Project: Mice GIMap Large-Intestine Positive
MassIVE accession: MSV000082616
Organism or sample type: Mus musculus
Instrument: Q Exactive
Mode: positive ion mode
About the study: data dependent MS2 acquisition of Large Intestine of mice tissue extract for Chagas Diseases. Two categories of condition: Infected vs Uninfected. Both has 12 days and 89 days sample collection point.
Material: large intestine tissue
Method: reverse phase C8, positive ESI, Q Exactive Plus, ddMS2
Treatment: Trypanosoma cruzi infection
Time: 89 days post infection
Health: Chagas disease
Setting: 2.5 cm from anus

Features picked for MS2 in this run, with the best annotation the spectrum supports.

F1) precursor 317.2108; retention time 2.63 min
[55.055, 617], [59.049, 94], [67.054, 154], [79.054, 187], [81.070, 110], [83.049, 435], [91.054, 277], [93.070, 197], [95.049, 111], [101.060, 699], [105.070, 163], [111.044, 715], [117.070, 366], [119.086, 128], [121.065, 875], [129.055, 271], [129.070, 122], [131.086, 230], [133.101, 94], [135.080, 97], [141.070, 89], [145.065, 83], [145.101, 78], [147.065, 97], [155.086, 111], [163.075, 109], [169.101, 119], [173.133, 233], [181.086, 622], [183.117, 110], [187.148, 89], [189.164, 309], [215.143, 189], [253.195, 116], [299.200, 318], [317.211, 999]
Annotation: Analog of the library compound (CCC=CCC(O)C=CC1C(O)CC2OC(=CCCCC(=O)O)CC21); mass difference -34.0055, -H2O2. Formula C20H28O3, [M+H]+. The formula is firmer than the structure.
Fragment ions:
- m/z 317.211 C20H29O3+ (precursor)
- m/z 299.200 C20H27O2+ (loss of H2O)
- m/z 187.148 C14H19+
- m/z 181.086 C10H13O3+
- m/z 169.101 C13H13+
- m/z 163.075 C10H11O2+
- m/z 145.065 C10H9O+
- m/z 131.086 C10H11+
- m/z 129.070 C10H9+
- m/z 129.055 C6H9O3+
- m/z 121.065 C8H9O+
- m/z 119.086 C9H11+
- m/z 117.070 C9H9+
- m/z 111.044 C6H7O2+
- m/z 105.070 C8H9+
- m/z 101.060 C5H9O2+
- m/z 95.049 C6H7O+
- m/z 93.070 C7H9+
- m/z 91.054 C7H7+
- m/z 83.049 C5H7O+
- m/z 81.070 C6H9+
- m/z 79.054 C6H7+
- m/z 67.054 C5H7+
- m/z 55.055 C4H7+

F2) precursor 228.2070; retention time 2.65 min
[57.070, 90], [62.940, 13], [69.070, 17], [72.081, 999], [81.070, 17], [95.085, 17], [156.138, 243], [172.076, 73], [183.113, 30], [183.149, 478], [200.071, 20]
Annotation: Composition C12H26N3O+; not identified further. Confidence 0.96.
Fragment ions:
- m/z 183.149 C10H19N2O+ (loss of C2H7N)
- m/z 156.138 C9H18NO+ (loss of C3H8N2)
- m/z 72.081 C4H10N+
- m/z 57.070 C4H9+

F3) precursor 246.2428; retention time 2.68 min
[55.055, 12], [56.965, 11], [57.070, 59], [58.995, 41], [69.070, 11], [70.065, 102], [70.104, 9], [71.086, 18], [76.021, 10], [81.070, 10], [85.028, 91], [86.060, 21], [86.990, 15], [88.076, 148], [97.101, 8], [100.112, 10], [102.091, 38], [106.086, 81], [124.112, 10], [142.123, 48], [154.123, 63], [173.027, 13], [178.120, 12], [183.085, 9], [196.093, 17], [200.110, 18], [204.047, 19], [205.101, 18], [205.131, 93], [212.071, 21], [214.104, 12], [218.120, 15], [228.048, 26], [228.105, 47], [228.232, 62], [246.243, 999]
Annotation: Composition C14H32NO2+; not identified further. Confidence 0.96.
Fragment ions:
- m/z 246.243 C14H32NO2+ (precursor)
- m/z 228.232 C14H30NO+ (loss of H2O)
- m/z 97.101 C7H13+
- m/z 81.070 C6H9+
- m/z 71.086 C5H11+
- m/z 69.070 C5H9+
- m/z 57.070 C4H9+
- m/z 55.055 C4H7+

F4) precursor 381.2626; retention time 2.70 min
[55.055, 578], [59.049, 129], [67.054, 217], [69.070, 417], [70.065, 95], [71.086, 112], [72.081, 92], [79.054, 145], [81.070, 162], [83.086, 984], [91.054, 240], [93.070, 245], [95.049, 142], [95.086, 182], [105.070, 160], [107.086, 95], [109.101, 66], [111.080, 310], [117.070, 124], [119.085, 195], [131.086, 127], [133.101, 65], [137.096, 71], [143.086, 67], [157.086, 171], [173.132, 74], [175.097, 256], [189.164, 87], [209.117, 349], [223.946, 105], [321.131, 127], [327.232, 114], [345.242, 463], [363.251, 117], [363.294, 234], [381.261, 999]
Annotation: Composition C22H37O5+; not identified further. Likely class: Fatty Acyls. Confidence 0.99.
Fragment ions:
- m/z 381.261 C22H37O5+ (precursor)
- m/z 345.242 C22H33O3+ (loss of 2 H2O)
- m/z 327.232 C22H31O2+ (loss of 3 H2O)
- m/z 209.117 C12H17O3+
- m/z 189.164 C14H21+
- m/z 175.097 C8H15O4+
- m/z 173.132 C13H17+
- m/z 157.086 C8H13O3+
- m/z 143.086 C11H11+
- m/z 137.096 C9H13O+
- m/z 133.101 C10H13+
- m/z 131.086 C10H11+
- m/z 119.085 C9H11+
- m/z 117.070 C9H9+
- m/z 111.080 C7H11O+
- m/z 109.101 C8H13+
- m/z 107.086 C8H11+
- m/z 105.070 C8H9+
- m/z 95.086 C7H11+
- m/z 95.049 C6H7O+
- m/z 93.070 C7H9+
- m/z 91.054 C7H7+
- m/z 83.086 C6H11+
- m/z 81.070 C6H9+
- m/z 79.054 C6H7+
- m/z 71.086 C5H11+
- m/z 69.070 C5H9+
- m/z 67.054 C5H7+
- m/z 59.049 C3H7O+
- m/z 55.055 C4H7+

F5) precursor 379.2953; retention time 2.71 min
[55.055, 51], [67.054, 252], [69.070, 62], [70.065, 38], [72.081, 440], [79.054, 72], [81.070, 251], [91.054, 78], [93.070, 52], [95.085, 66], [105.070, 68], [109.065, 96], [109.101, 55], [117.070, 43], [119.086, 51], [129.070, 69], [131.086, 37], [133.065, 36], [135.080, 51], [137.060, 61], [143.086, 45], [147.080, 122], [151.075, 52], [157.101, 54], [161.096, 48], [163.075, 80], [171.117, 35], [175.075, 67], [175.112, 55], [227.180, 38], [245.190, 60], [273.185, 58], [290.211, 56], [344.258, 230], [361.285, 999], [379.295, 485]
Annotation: C22H39N2O3+; most likely C22H38N2O3 as [M+H]+. No structure assigned. Confidence 0.74.
Fragment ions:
- m/z 379.295 C22H39N2O3+ (precursor)
- m/z 361.285 C22H37N2O2+ (loss of H2O)
- m/z 344.258 C22H34NO2+ (loss of H2O + NH3)
- m/z 290.211 C18H28NO2+ (loss of C4H11NO)
- m/z 245.190 C17H25O+
- m/z 175.112 C12H15O+
- m/z 175.075 C11H11O2+
- m/z 163.075 C10H11O2+
- m/z 161.096 C11H13O+
- m/z 157.101 C12H13+
- m/z 151.075 C9H11O2+
- m/z 147.080 C10H11O+
- m/z 143.086 C11H11+
- m/z 137.060 C8H9O2+
- m/z 135.080 C9H11O+
- m/z 129.070 C10H9+
- m/z 119.086 C9H11+
- m/z 117.070 C9H9+
- m/z 109.101 C8H13+
- m/z 109.065 C7H9O+
- m/z 105.070 C8H9+
- m/z 95.085 C7H11+
- m/z 93.070 C7H9+
- m/z 91.054 C7H7+
- m/z 81.070 C6H9+
- m/z 79.054 C6H7+
- m/z 72.081 C4H10N+
- m/z 69.070 C5H9+
- m/z 67.054 C5H7+
- m/z 55.055 C4H7+

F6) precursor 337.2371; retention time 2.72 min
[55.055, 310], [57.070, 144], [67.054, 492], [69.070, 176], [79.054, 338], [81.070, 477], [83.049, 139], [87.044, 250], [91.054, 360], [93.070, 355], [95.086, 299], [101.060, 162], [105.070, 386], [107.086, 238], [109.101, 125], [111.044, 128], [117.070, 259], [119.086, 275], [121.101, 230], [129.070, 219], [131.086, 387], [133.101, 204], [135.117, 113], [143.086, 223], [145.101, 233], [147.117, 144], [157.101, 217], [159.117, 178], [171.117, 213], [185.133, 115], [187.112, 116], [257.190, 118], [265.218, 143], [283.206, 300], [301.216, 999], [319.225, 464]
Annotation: Composition C20H33O4+; not identified further. Confidence 1.00.
Fragment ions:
- m/z 301.216 C20H29O2+ (loss of 2 H2O)
- m/z 283.206 C20H27O+ (loss of 3 H2O)
- m/z 257.190 C18H25O+ (loss of C2H8O3)
- m/z 185.133 C14H17+
- m/z 171.117 C13H15+
- m/z 159.117 C12H15+
- m/z 157.101 C12H13+
- m/z 147.117 C11H15+
- m/z 145.101 C11H13+
- m/z 143.086 C11H11+
- m/z 135.117 C10H15+
- m/z 133.101 C10H13+
- m/z 131.086 C10H11+
- m/z 129.070 C10H9+
- m/z 121.101 C9H13+
- m/z 119.086 C9H11+
- m/z 117.070 C9H9+
- m/z 111.044 C6H7O2+
- m/z 109.101 C8H13+
- m/z 107.086 C8H11+
- m/z 105.070 C8H9+
- m/z 101.060 C5H9O2+
- m/z 95.086 C7H11+
- m/z 93.070 C7H9+
- m/z 91.054 C7H7+
- m/z 87.044 C4H7O2+
- m/z 83.049 C5H7O+
- m/z 81.070 C6H9+
- m/z 79.054 C6H7+
- m/z 69.070 C5H9+
- m/z 67.054 C5H7+
- m/z 57.070 C4H9+
- m/z 55.055 C4H7+
Candidates, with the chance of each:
- 0.30 dinoprost, CCCCCC(O)C=CC1C(O)CC(O)C1CC=CCCCC(=O)O as [M+H-H2O]+
- 0.26 PGB1, CCCCCC(O)C=CC1=C(CCCCCCC(=O)O)C(=O)CC1 as [M+H]+
- 0.04 Prostaglandin F2-alpha 1,11-lactone, CCCCCC(O)C=CC1C2CC(O)C1CC=CCCCC(=O)O2 as [M+H]+
- 0.40 not listed

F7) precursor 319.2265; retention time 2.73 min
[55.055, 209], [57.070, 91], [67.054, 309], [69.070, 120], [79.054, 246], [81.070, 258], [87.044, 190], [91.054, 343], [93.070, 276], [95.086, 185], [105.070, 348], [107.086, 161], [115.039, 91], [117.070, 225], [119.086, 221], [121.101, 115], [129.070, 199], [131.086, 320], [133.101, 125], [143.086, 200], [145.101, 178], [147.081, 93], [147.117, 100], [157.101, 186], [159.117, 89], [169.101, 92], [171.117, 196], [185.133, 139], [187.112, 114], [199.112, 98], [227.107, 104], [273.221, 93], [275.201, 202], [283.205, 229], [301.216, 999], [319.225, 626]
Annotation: Composition C20H31O3+; not identified further. Confidence 1.00.
Fragment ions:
- m/z 319.225 C20H31O3+ (precursor)
- m/z 301.216 C20H29O2+ (loss of H2O)
- m/z 283.205 C20H27O+ (loss of 2 H2O)
- m/z 275.201 C18H27O2+ (loss of C2H4O)
- m/z 273.221 C19H29O+ (loss of CH2O2)
- m/z 187.112 C13H15O+
- m/z 185.133 C14H17+
- m/z 171.117 C13H15+
- m/z 169.101 C13H13+
- m/z 159.117 C12H15+
- m/z 157.101 C12H13+
- m/z 147.117 C11H15+
- m/z 147.081 C10H11O+
- m/z 145.101 C11H13+
- m/z 143.086 C11H11+
- m/z 133.101 C10H13+
- m/z 131.086 C10H11+
- m/z 129.070 C10H9+
- m/z 121.101 C9H13+
- m/z 119.086 C9H11+
- m/z 117.070 C9H9+
- m/z 115.039 C5H7O3+
- m/z 107.086 C8H11+
- m/z 105.070 C8H9+
- m/z 95.086 C7H11+
- m/z 93.070 C7H9+
- m/z 91.054 C7H7+
- m/z 87.044 C4H7O2+
- m/z 81.070 C6H9+
- m/z 79.054 C6H7+
- m/z 69.070 C5H9+
- m/z 67.054 C5H7+
- m/z 57.070 C4H9+
- m/z 55.055 C4H7+

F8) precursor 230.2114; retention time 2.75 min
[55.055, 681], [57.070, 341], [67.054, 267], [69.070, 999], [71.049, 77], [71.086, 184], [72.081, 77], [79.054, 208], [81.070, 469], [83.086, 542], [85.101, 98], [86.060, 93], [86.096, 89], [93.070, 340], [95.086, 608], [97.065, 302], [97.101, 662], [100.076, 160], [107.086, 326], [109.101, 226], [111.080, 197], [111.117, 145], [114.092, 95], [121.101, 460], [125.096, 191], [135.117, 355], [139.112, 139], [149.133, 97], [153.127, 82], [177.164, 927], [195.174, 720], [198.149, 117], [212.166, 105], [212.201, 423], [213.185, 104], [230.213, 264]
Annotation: C13H28NO2+; most likely C13H27NO2 as [M+H]+. No structure assigned. Confidence 0.82.
Fragment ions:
- m/z 230.213 C13H28NO2+ (precursor)
- m/z 213.185 C13H25O2+ (loss of NH3)
- m/z 212.201 C13H26NO+ (loss of H2O)
- m/z 195.174 C13H23O+ (loss of H2O + NH3)
- m/z 177.164 C13H21+ (loss of 2 H2O + NH3)
- m/z 153.127 C10H17O+ (loss of C3H11NO)
- m/z 149.133 C11H17+ (loss of C2H11NO2)
- m/z 135.117 C10H15+ (loss of C3H13NO2)
- m/z 125.096 C8H13O+
- m/z 121.101 C9H13+
- m/z 114.092 C6H12NO+
- m/z 111.117 C8H15+
- m/z 111.080 C7H11O+
- m/z 109.101 C8H13+
- m/z 107.086 C8H11+
- m/z 100.076 C5H10NO+
- m/z 97.101 C7H13+
- m/z 97.065 C6H9O+
- m/z 95.086 C7H11+
- m/z 93.070 C7H9+
- m/z 86.096 C5H12N+
- m/z 86.060 C4H8NO+
- m/z 85.101 C6H13+
- m/z 83.086 C6H11+
- m/z 81.070 C6H9+
- m/z 79.054 C6H7+
- m/z 72.081 C4H10N+
- m/z 71.086 C5H11+
- m/z 71.049 C4H7O+
- m/z 69.070 C5H9+
- m/z 67.054 C5H7+
- m/z 57.070 C4H9+
- m/z 55.055 C4H7+
Candidates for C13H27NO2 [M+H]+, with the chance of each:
- 0.07 NC(=O)CCCCCCCCCCCCO (in silico)
- 0.05 13-amino-tridecanoic acid, NCCCCCCCCCCCCC(=O)O
- 0.05 12-aminotridecanoic acid, CC(N)CCCCCCCCCCC(=O)O
- 0.83 not listed

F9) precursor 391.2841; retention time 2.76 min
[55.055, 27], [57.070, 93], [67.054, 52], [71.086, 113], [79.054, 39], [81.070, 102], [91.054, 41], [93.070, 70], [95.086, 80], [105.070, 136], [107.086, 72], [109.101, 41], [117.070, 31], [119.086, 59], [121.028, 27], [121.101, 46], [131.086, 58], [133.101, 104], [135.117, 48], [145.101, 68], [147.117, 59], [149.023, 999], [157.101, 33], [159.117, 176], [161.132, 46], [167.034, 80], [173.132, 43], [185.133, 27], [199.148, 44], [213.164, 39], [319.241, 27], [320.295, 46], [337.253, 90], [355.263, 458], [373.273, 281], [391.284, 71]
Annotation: Composition C24H39O4+; not identified further. Confidence 1.00.
Fragment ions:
- m/z 391.284 C24H39O4+ (precursor)
- m/z 373.273 C24H37O3+ (loss of H2O)
- m/z 355.263 C24H35O2+ (loss of 2 H2O)
- m/z 337.253 C24H33O+ (loss of 3 H2O)
- m/z 199.148 C15H19+
- m/z 173.132 C13H17+
- m/z 167.034 C8H7O4+
- m/z 161.132 C12H17+
- m/z 159.117 C12H15+
- m/z 149.023 C8H5O3+
- m/z 147.117 C11H15+
- m/z 145.101 C11H13+
- m/z 135.117 C10H15+
- m/z 133.101 C10H13+
- m/z 131.086 C10H11+
- m/z 121.101 C9H13+
- m/z 119.086 C9H11+
- m/z 109.101 C8H13+
- m/z 107.086 C8H11+
- m/z 105.070 C8H9+
- m/z 95.086 C7H11+
- m/z 93.070 C7H9+
- m/z 91.054 C7H7+
- m/z 81.070 C6H9+
- m/z 71.086 C5H11+
- m/z 67.054 C5H7+
- m/z 57.070 C4H9+

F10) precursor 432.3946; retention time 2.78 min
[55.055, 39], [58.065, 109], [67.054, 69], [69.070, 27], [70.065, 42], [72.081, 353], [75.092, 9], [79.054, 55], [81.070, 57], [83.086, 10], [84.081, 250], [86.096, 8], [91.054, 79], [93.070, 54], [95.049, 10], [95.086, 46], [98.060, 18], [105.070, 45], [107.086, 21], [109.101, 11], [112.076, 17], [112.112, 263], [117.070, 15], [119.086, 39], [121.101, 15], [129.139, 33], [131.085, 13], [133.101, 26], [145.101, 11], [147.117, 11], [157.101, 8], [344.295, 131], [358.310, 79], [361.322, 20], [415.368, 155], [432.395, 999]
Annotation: C27H50N3O+; most likely C27H49N3O as [M+H]+. No structure assigned. Likely class: Carboxylic acids and derivatives. Confidence 1.00.
Fragment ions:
- m/z 432.395 C27H50N3O+ (precursor)
- m/z 415.368 C27H47N2O+ (loss of NH3)
- m/z 361.322 C23H41N2O+ (loss of C4H9N)
- m/z 358.310 C24H40NO+ (loss of C3H10N2)
- m/z 344.295 C23H38NO+ (loss of C4H12N2)
- m/z 133.101 C10H13+
- m/z 129.139 C7H17N2+
- m/z 121.101 C9H13+
- m/z 119.086 C9H11+
- m/z 117.070 C9H9+
- m/z 112.112 C7H14N+
- m/z 112.076 C6H10NO+
- m/z 107.086 C8H11+
- m/z 105.070 C8H9+
- m/z 98.060 C5H8NO+
- m/z 95.086 C7H11+
- m/z 93.070 C7H9+
- m/z 91.054 C7H7+
- m/z 84.081 C5H10N+
- m/z 81.070 C6H9+
- m/z 79.054 C6H7+
- m/z 72.081 C4H10N+
- m/z 70.065 C4H8N+
- m/z 69.070 C5H9+
- m/z 67.054 C5H7+
- m/z 58.065 C3H8N+
- m/z 55.055 C4H7+

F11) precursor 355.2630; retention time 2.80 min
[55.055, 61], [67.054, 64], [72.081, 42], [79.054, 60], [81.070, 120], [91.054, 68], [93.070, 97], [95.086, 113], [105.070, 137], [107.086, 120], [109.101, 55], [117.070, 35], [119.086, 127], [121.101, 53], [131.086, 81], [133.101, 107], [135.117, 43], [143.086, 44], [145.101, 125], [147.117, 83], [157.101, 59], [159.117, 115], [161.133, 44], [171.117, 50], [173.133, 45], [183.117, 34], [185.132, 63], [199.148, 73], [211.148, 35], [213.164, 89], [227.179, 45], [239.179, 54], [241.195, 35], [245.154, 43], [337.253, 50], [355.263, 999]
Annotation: Composition C24H35O2+; not identified further. Confidence 1.00.
Fragment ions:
- m/z 355.263 C24H35O2+ (precursor)
- m/z 337.253 C24H33O+ (loss of H2O)
- m/z 245.154 C16H21O2+
- m/z 241.195 C18H25+
- m/z 239.179 C18H23+
- m/z 227.179 C17H23+
- m/z 213.164 C16H21+
- m/z 211.148 C16H19+
- m/z 199.148 C15H19+
- m/z 185.132 C14H17+
- m/z 183.117 C14H15+
- m/z 173.133 C13H17+
- m/z 171.117 C13H15+
- m/z 161.133 C12H17+
- m/z 159.117 C12H15+
- m/z 157.101 C12H13+
- m/z 147.117 C11H15+
- m/z 145.101 C11H13+
- m/z 143.086 C11H11+
- m/z 135.117 C10H15+
- m/z 133.101 C10H13+
- m/z 131.086 C10H11+
- m/z 121.101 C9H13+
- m/z 119.086 C9H11+
- m/z 117.070 C9H9+
- m/z 109.101 C8H13+
- m/z 107.086 C8H11+
- m/z 105.070 C8H9+
- m/z 95.086 C7H11+
- m/z 93.070 C7H9+
- m/z 91.054 C7H7+
- m/z 81.070 C6H9+
- m/z 79.054 C6H7+
- m/z 67.054 C5H7+
- m/z 55.055 C4H7+
Candidates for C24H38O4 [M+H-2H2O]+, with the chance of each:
- 0.25 Apocholic acid, CC(CCC(=O)O)C1CCC2=C3CCC4CC(O)CCC4(C)C3CC(O)C21C
- 0.11 CC(CCC(=O)O)C1CCC2C3C(O)CC4CCC=CC4(C)C3CC(O)C12C
- 0.64 not listed

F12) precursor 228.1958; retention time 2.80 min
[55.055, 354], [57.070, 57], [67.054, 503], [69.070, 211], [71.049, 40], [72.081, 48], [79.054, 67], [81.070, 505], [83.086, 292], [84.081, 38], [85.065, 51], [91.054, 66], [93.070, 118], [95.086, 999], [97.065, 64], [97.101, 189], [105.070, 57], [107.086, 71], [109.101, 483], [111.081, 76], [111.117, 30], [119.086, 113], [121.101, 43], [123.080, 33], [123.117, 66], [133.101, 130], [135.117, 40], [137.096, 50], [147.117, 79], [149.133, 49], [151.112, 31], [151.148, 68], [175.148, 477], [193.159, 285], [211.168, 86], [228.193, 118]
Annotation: Composition C13H26NO2+; not identified further. Likely class: Fatty Acyls. Confidence 0.99.
Fragment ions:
- m/z 228.193 C13H26NO2+ (precursor)
- m/z 193.159 C13H21O+ (loss of H2O + NH3)
- m/z 175.148 C13H19+ (loss of 2 H2O + NH3)
- m/z 151.148 C11H19+ (loss of C2H7NO2)
- m/z 149.133 C11H17+ (loss of C2H9NO2)
- m/z 147.117 C11H15+ (loss of C2H11NO2)
- m/z 135.117 C10H15+ (loss of C3H11NO2)
- m/z 133.101 C10H13+ (loss of C3H13NO2)
- m/z 123.117 C9H15+
- m/z 121.101 C9H13+
- m/z 119.086 C9H11+
- m/z 111.081 C7H11O+
- m/z 109.101 C8H13+
- m/z 107.086 C8H11+
- m/z 105.070 C8H9+
- m/z 97.101 C7H13+
- m/z 97.065 C6H9O+
- m/z 95.086 C7H11+
- m/z 93.070 C7H9+
- m/z 91.054 C7H7+
- m/z 85.065 C5H9O+
- m/z 83.086 C6H11+
- m/z 81.070 C6H9+
- m/z 79.054 C6H7+
- m/z 72.081 C4H10N+
- m/z 69.070 C5H9+
- m/z 67.054 C5H7+
- m/z 57.070 C4H9+
- m/z 55.055 C4H7+

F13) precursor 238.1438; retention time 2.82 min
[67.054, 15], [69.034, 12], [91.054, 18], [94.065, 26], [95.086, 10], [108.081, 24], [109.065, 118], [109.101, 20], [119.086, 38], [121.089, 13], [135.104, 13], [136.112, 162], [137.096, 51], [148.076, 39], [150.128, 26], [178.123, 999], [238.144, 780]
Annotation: C13H20NO3+; most likely C13H19NO3 as [M+H]+. No structure assigned. Likely class: Azoles. Confidence 0.88.
Fragment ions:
- m/z 238.144 C13H20NO3+ (precursor)
- m/z 178.123 C11H16NO+ (loss of C2H4O2)
- m/z 137.096 C9H13O+
- m/z 136.112 C9H14N+
- m/z 109.065 C7H9O+

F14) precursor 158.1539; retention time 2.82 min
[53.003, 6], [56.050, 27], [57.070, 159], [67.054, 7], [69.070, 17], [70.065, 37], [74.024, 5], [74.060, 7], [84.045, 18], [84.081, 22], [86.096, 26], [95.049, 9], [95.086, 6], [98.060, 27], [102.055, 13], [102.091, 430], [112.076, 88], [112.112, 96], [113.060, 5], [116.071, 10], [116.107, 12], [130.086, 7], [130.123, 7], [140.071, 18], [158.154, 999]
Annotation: C9H20NO+; most likely C9H19NO as [M+H]+. No structure assigned. Confidence 0.99.
Fragment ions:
- m/z 158.154 C9H20NO+ (precursor)
- m/z 112.112 C7H14N+ (loss of C2H6O)
- m/z 102.091 C5H12NO+ (loss of C4H8)
- m/z 86.096 C5H12N+ (loss of C4H8O)
- m/z 84.081 C5H10N+ (loss of C4H10O)
- m/z 70.065 C4H8N+ (loss of C5H12O)
- m/z 69.070 C5H9+ (loss of C4H11NO)
- m/z 57.070 C4H9+
- m/z 56.050 C3H6N+
Candidates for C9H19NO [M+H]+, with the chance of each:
- 0.12 N,N-dibutylformamide, CCCCN(C=O)CCCC
- 0.04 N-(2-methylpropyl)pentanamide, CCCCC(=O)NCC(C)C
- 0.84 not listed

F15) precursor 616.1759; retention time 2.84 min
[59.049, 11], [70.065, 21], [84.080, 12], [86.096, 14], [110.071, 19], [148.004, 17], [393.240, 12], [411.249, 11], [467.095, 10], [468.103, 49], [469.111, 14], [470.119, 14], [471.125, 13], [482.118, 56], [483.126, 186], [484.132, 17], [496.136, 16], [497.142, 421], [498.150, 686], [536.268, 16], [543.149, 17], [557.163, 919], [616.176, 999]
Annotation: Not annotated.

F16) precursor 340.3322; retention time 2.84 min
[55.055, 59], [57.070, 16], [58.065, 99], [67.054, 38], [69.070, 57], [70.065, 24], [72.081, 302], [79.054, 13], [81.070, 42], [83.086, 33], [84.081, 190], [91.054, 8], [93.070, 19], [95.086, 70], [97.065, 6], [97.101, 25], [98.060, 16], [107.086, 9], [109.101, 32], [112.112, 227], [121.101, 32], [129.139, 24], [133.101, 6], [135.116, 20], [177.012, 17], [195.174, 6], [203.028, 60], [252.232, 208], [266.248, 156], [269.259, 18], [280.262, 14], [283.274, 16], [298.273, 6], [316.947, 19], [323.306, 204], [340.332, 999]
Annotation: C20H42N3O+; most likely C20H41N3O as [M+H]+. No structure assigned. Confidence 0.96.
Fragment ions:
- m/z 340.332 C20H42N3O+ (precursor)
- m/z 323.306 C20H39N2O+ (loss of NH3)
- m/z 283.274 C17H35N2O+ (loss of C3H7N)
- m/z 269.259 C16H33N2O+ (loss of C4H9N)
- m/z 266.248 C17H32NO+ (loss of C3H10N2)
- m/z 252.232 C16H30NO+ (loss of C4H12N2)
- m/z 135.116 C10H15+
- m/z 129.139 C7H17N2+
- m/z 121.101 C9H13+
- m/z 112.112 C7H14N+
- m/z 109.101 C8H13+
- m/z 98.060 C5H8NO+
- m/z 97.101 C7H13+
- m/z 95.086 C7H11+
- m/z 93.070 C7H9+
- m/z 84.081 C5H10N+
- m/z 83.086 C6H11+
- m/z 81.070 C6H9+
- m/z 79.054 C6H7+
- m/z 72.081 C4H10N+
- m/z 70.065 C4H8N+
- m/z 69.070 C5H9+
- m/z 67.054 C5H7+
- m/z 58.065 C3H8N+
- m/z 57.070 C4H9+
- m/z 55.055 C4H7+

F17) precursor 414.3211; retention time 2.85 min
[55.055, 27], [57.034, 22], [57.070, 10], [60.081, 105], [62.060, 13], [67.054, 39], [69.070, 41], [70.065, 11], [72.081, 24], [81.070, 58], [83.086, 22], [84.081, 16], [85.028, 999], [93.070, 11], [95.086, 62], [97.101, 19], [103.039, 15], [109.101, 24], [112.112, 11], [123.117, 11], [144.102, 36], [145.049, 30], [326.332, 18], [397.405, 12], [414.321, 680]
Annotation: Fragments are those of a acylcarnitine. Mass fits CAR 16:1;O, C23H43NO5, as [M+H]+. Only the carbons, unsaturation and extra oxygens of the chain are known.
Fragment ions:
- m/z 414.321 C23H44NO5+ (precursor)
- m/z 95.086 C7H11+
- m/z 85.028 C4H5O2+
- m/z 81.070 C6H9+
- m/z 69.070 C5H9+
- m/z 60.081 C3H10N+

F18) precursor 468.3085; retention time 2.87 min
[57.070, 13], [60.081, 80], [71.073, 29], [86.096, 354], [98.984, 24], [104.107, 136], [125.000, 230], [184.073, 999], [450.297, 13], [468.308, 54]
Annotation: Lipid: LPC 14:0 (C22H46NO7P, [M+H]+).
Fragment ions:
- m/z 468.308 C22H47NO7P+ (precursor)
- m/z 184.073 C5H15NO4P+
- m/z 125.000 C2H6O4P+
- m/z 104.107 C5H14NO+
- m/z 86.096 C5H12N+
- m/z 60.081 C3H10N+
